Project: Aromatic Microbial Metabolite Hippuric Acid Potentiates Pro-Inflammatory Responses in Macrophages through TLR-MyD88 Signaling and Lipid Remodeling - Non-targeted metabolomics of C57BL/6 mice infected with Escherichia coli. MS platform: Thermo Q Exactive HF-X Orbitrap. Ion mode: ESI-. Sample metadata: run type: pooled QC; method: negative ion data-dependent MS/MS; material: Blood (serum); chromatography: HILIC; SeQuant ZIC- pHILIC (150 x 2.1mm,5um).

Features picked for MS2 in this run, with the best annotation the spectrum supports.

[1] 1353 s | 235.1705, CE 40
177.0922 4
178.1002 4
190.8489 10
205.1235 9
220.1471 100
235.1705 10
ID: Ion C15H23O2-, likely [M-H]- of C15H24O2; structure open. Likely class: Phenols. Estimated probability 1.00.
Peak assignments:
177.0922 C11H13O2- loss of C4H10
205.1235 C13H17O2- loss of C2H6
220.1471 C14H20O2-•
235.1705 precursor
Possible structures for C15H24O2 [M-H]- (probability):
2,6-di-tert-butyl-4-methoxyphenol, COc1cc(C(C)(C)C)c(O)c(C(C)(C)C)c1 (0.31)
2,5-Di-tert-butyl-4-methoxyphenol, COc1cc(C(C)(C)C)c(O)cc1C(C)(C)C (0.16)
something else (0.53)

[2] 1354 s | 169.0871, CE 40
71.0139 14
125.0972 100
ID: Ion C9H13O3-, likely [M-H]- of C9H14O3; structure open. Estimated probability 0.97.
Peak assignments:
71.0139 C3H3O2- loss of C6H10O
125.0972 C8H13O- loss of CO2
Possible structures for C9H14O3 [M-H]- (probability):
CC(=O)C1CC(C(=O)O)C1(C)C (0.10)
2,2-dimethyl-4-oxocyclohexane-1-carboxylic acid, CC1(C)CC(=O)CCC1C(=O)O (0.08)
3,3-dimethyl-4-oxocyclohexane-1-carboxylic acid, CC1(C)CC(C(=O)O)CCC1=O (0.05)
2,2-dimethyl-5-oxocyclohexane-1-carboxylic acid, CC1(C)CCC(=O)CC1C(=O)O (0.04)
1-methyl-2-oxabicyclo[2.2.2]octane-3-carboxylic acid, CC12CCC(CC1)C(C(=O)O)O2 (0.03)
something else (0.70)

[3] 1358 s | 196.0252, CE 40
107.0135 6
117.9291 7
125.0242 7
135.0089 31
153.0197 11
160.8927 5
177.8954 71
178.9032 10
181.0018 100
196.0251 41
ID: Ion C8H6NO5-, likely [M-H]- of C8H7NO5; structure open. Estimated probability 1.00.
Peak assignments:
125.0242 C6H5O3- loss of C2HNO2
153.0197 C7H5O4- loss of HNCO
196.0251 precursor
Possible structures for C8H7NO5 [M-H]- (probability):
5-Nitrovanillin, COc1cc(C=O)cc([N+](=O)[O-])c1O (0.60)
(4-hydroxy-3-methoxyphenyl)-nitromethanone, COc1cc(C(=O)[N+](=O)[O-])ccc1O (0.03)
something else (0.37)

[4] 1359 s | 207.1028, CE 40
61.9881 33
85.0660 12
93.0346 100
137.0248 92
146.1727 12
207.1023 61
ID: Composition C12H15O3-; not identified further. Likely class: Benzene and substituted derivatives. Estimated probability 1.00.
Peak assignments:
85.0660 C5H9O- loss of C7H6O2
93.0346 C6H5O- loss of C6H10O2
137.0248 C7H5O3- loss of C5H10
207.1023 precursor

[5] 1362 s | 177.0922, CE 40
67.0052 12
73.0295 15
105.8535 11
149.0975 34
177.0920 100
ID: Ion C11H13O2-, likely [M-H]- of C11H14O2; structure open. Estimated probability 0.91.
Peak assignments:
73.0295 C3H5O2- loss of C8H8
149.0975 C10H13O- loss of CO
177.0920 precursor

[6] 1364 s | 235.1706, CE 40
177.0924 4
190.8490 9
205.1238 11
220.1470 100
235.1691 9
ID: Ion C15H23O2-, likely [M-H]- of C15H24O2; structure open. Estimated probability 1.00.
Peak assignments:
177.0924 C11H13O2- loss of C4H10
205.1238 C13H17O2- loss of C2H6
220.1470 C14H20O2-•
235.1691 precursor
Possible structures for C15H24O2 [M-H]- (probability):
2,6-di-tert-butyl-4-methoxyphenol, COc1cc(C(C)(C)C)c(O)c(C(C)(C)C)c1 (0.31)
2,5-Di-tert-butyl-4-methoxyphenol, COc1cc(C(C)(C)C)c(O)cc1C(C)(C)C (0.16)
something else (0.53)

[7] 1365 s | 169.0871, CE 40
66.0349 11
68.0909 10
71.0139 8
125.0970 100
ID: Ion C9H13O3-, likely [M-H]- of C9H14O3; structure open. Estimated probability 0.97.
Peak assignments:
71.0139 C3H3O2- loss of C6H10O
125.0970 C8H13O- loss of CO2
Possible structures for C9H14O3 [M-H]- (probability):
CC(=O)C1CC(C(=O)O)C1(C)C (0.09)
2,2-dimethyl-4-oxocyclohexane-1-carboxylic acid, CC1(C)CC(=O)CCC1C(=O)O (0.08)
3,3-dimethyl-4-oxocyclohexane-1-carboxylic acid, CC1(C)CC(C(=O)O)CCC1=O (0.05)
2,2-dimethyl-5-oxocyclohexane-1-carboxylic acid, CC1(C)CCC(=O)CC1C(=O)O (0.04)
1-methyl-2-oxabicyclo[2.2.2]octane-3-carboxylic acid, CC12CCC(CC1)C(C(=O)O)O2 (0.03)
something else (0.71)

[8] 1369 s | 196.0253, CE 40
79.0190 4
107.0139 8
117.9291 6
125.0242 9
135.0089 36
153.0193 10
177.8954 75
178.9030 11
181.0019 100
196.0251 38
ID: Ion C8H6NO5-, likely [M-H]- of C8H7NO5; structure open. Estimated probability 1.00.
Peak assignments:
79.0190 C5H3O- loss of C3H3NO4
125.0242 C6H5O3- loss of C2HNO2
153.0193 C7H5O4- loss of HNCO
196.0251 precursor
Possible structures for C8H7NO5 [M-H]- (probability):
5-Nitrovanillin, COc1cc(C=O)cc([N+](=O)[O-])c1O (0.60)
(4-hydroxy-3-methoxyphenyl)-nitromethanone, COc1cc(C(=O)[N+](=O)[O-])ccc1O (0.03)
something else (0.37)

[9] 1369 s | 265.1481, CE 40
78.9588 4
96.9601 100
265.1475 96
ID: Ion C12H25O4S-, likely [M-H]- of C12H26O4S; structure open. Likely class: Organic sulfuric acids and derivatives. Estimated probability 0.92.
Peak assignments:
96.9601 HO4S- loss of C12H24
265.1475 precursor
Possible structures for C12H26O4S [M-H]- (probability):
Dodecyl sulfate, CCCCCCCCCCCCOS(=O)(=O)O (0.30)
something else (0.70)

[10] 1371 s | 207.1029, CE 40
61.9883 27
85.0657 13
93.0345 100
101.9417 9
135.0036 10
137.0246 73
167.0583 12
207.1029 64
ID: Composition C12H15O3-; not identified further. Estimated probability 1.00.
Peak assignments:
85.0657 C5H9O- loss of C7H6O2
93.0345 C6H5O- loss of C6H10O2
137.0246 C7H5O3- loss of C5H10
207.1029 precursor

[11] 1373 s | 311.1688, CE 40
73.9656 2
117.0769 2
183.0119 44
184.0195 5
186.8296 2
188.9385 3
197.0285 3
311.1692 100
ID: Ion C17H27O3S-, likely [M-H]- of C17H28O3S; structure open. Likely class: Benzene and substituted derivatives. Estimated probability 0.97.
Peak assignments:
183.0119 C8H7O3S- loss of C9H20
184.0195 C8H8O3S-•
197.0285 C9H9O3S- loss of C8H18
311.1692 precursor
Possible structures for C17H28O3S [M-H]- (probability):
4-undecan-3-ylbenzenesulfonic acid, CCCCCCCCC(CC)c1ccc(S(=O)(=O)O)cc1 (0.13)
4-undecan-6-ylbenzenesulfonic acid, CCCCCC(CCCCC)c1ccc(S(=O)(=O)O)cc1 (0.11)
C11-LAS, CCCCCCC(CCCC)c1ccc(S(=O)(=O)O)cc1 (0.07)
4-undecan-2-ylbenzenesulfonic acid, CCCCCCCCCC(C)c1ccc(S(=O)(=O)O)cc1 (0.07)
something else (0.62)

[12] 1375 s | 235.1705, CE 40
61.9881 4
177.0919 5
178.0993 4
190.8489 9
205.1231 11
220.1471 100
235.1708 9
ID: Ion C15H23O2-, likely [M-H]- of C15H24O2; structure open. Estimated probability 1.00.
Peak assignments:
177.0919 C11H13O2- loss of C4H10
205.1231 C13H17O2- loss of C2H6
220.1471 C14H20O2-•
235.1708 precursor
Possible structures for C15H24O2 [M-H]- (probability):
2,6-di-tert-butyl-4-methoxyphenol, COc1cc(C(C)(C)C)c(O)c(C(C)(C)C)c1 (0.31)
2,5-Di-tert-butyl-4-methoxyphenol, COc1cc(C(C)(C)C)c(O)cc1C(C)(C)C (0.16)
something else (0.53)

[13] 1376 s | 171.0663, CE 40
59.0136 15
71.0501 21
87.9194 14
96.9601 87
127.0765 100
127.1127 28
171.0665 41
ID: Composition C8H11O4-; not identified further. Estimated probability 0.96.
Peak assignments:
59.0136 C2H3O2- loss of C6H8O2
71.0501 C4H7O- loss of C4H4O3
127.0765 C7H11O2- loss of CO2
171.0665 precursor

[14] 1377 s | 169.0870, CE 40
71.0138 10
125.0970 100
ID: Ion C9H13O3-, likely [M-H]- of C9H14O3; structure open. Estimated probability 0.97.
Peak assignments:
71.0138 C3H3O2- loss of C6H10O
125.0970 C8H13O- loss of CO2
Possible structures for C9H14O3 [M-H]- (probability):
CC(=O)C1CC(C(=O)O)C1(C)C (0.10)
2,2-dimethyl-4-oxocyclohexane-1-carboxylic acid, CC1(C)CC(=O)CCC1C(=O)O (0.08)
3,3-dimethyl-4-oxocyclohexane-1-carboxylic acid, CC1(C)CC(C(=O)O)CCC1=O (0.05)
2,2-dimethyl-5-oxocyclohexane-1-carboxylic acid, CC1(C)CCC(=O)CC1C(=O)O (0.04)
1-methyl-2-oxabicyclo[2.2.2]octane-3-carboxylic acid, CC12CCC(CC1)C(C(=O)O)O2 (0.03)
something else (0.70)

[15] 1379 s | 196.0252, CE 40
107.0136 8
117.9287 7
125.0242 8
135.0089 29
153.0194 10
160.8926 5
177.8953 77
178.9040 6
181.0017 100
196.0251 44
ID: Ion C8H6NO5-, likely [M-H]- of C8H7NO5; structure open. Estimated probability 1.00.
Peak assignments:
125.0242 C6H5O3- loss of C2HNO2
153.0194 C7H5O4- loss of HNCO
196.0251 precursor
Possible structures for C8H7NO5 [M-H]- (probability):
5-Nitrovanillin, COc1cc(C=O)cc([N+](=O)[O-])c1O (0.60)
(4-hydroxy-3-methoxyphenyl)-nitromethanone, COc1cc(C(=O)[N+](=O)[O-])ccc1O (0.03)
something else (0.37)

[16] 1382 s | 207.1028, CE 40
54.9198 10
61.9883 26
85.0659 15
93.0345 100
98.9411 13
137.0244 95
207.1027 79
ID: Composition C12H15O3-; not identified further. Estimated probability 1.00.
Peak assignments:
85.0659 C5H9O- loss of C7H6O2
93.0345 C6H5O- loss of C6H10O2
137.0244 C7H5O3- loss of C5H10
207.1027 precursor

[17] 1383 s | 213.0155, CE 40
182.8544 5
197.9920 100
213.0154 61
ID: Ion C7H5N2O6-, likely [M-H]- of C7H6N2O6; structure open. Estimated probability 0.90.

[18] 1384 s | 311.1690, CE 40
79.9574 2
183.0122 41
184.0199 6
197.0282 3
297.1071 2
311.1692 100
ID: Ion C17H27O3S-, likely [M-H]- of C17H28O3S; structure open. Estimated probability 0.99.
Peak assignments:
183.0122 C8H7O3S- loss of C9H20
184.0199 C8H8O3S-•
197.0282 C9H9O3S- loss of C8H18
311.1692 precursor
Possible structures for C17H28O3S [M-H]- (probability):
4-undecan-3-ylbenzenesulfonic acid, CCCCCCCCC(CC)c1ccc(S(=O)(=O)O)cc1 (0.13)
4-undecan-6-ylbenzenesulfonic acid, CCCCCC(CCCCC)c1ccc(S(=O)(=O)O)cc1 (0.11)
C11-LAS, CCCCCCC(CCCC)c1ccc(S(=O)(=O)O)cc1 (0.07)
4-undecan-2-ylbenzenesulfonic acid, CCCCCCCCCC(C)c1ccc(S(=O)(=O)O)cc1 (0.07)
something else (0.62)

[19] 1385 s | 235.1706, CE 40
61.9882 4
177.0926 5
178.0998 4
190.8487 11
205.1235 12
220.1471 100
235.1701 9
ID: Ion C15H23O2-, likely [M-H]- of C15H24O2; structure open. Likely class: Phenols. Estimated probability 1.00.
Peak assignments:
177.0926 C11H13O2- loss of C4H10
205.1235 C13H17O2- loss of C2H6
220.1471 C14H20O2-•
235.1701 precursor
Possible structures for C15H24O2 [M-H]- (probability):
2,6-di-tert-butyl-4-methoxyphenol, COc1cc(C(C)(C)C)c(O)c(C(C)(C)C)c1 (0.31)
2,5-Di-tert-butyl-4-methoxyphenol, COc1cc(C(C)(C)C)c(O)cc1C(C)(C)C (0.16)
something else (0.53)

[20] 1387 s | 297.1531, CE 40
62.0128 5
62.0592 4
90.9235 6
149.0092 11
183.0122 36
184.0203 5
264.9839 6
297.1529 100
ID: Composition C16H25O3S-; not identified further. Likely class: Benzene and substituted derivatives. Estimated probability 0.97.
Peak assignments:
183.0122 C8H7O3S- loss of C8H18
184.0203 C8H8O3S-•
297.1529 precursor
